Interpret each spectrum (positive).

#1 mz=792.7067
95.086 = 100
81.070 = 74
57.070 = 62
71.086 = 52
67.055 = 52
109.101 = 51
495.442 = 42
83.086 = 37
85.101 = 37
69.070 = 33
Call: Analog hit: TG 50:3 | [M+NH4]+ | delta -54.0470 | -C4H6. So [M+NH4]+ of C49H90O6. The scaffold is a hypothesis. Retention time: 7.1 min.
Peak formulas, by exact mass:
495.442: C31H59O4+
109.101: C8H13+
95.086: C7H11+
83.086: C6H11+
81.070: C6H9+
71.086: C5H11+
69.070: C5H9+
67.055: C5H7+
57.070: C4H9+

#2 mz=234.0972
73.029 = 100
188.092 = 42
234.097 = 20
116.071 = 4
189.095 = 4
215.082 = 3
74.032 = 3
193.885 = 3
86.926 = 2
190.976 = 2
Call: Ion formula C9H16NO6+; adduct and structure open. Class: Carboxylic acids and derivatives. (p = 0.99). Retention time: 7.1 min.
Peak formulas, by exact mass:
234.097: C9H16NO6+ (precursor)
188.092: C8H14NO4+ loss of CH2O2
116.071: C5H10NO2+
73.029: C3H5O2+
Chance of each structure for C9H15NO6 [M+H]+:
0.42 2-[bis(2-formyloxyethyl)amino]ethyl formate, O=COCCN(CCOC=O)CCOC=O
0.05 3-[bis(2-formyloxyethyl)amino]propanoic acid, O=COCCN(CCOC=O)CCC(=O)O
0.04 3-[bis(2-carboxyethyl)amino]propanoic acid, O=C(O)CCN(CCC(=O)O)CCC(=O)O
0.49 something else

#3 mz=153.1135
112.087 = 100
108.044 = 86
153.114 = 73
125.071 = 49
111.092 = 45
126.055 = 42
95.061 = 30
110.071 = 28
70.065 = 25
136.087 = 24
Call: Ion formula C7H13N4+; adduct and structure open. (p = 0.99). Retention time: 7.1 min.
Peak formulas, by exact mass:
153.114: C7H13N4+ (precursor)
136.087: C7H10N3+ loss of NH3
112.087: C5H10N3+ loss of C2H3N
111.092: C6H11N2+ loss of CH2N2
110.071: C5H8N3+ loss of C2H5N
95.061: C5H7N2+ loss of C2H6N2
70.065: C4H8N+ loss of C3H5N3

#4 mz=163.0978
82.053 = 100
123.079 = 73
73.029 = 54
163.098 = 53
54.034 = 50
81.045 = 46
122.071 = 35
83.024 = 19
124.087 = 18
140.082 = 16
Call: Ion formula C8H11N4+; adduct and structure open. (p = 1.00). Retention time: 7.1 min.
Peak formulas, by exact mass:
163.098: C8H11N4+ (precursor)
124.087: C6H10N3+ loss of C2HN
123.079: C6H9N3+•
122.071: C6H8N3+ loss of C2H3N
81.045: C4H5N2+ loss of C4H6N2
54.034: C3H4N+

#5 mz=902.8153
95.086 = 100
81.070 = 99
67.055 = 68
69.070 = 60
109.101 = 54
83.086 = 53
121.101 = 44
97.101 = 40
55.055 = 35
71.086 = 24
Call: Likely formula C57H104O6 ([M+NH4]+, ion C57H108NO6+). Class: Glycerolipids. (p = 0.95). Retention time: 7.1 min.
Peak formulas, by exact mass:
121.101: C9H13+
109.101: C8H13+
97.101: C7H13+
95.086: C7H11+
83.086: C6H11+
81.070: C6H9+
71.086: C5H11+
69.070: C5H9+
67.055: C5H7+
55.055: C4H7+

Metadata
Organism: Homo sapiens
Instrument: Q Exactive
Sample: material: human milk
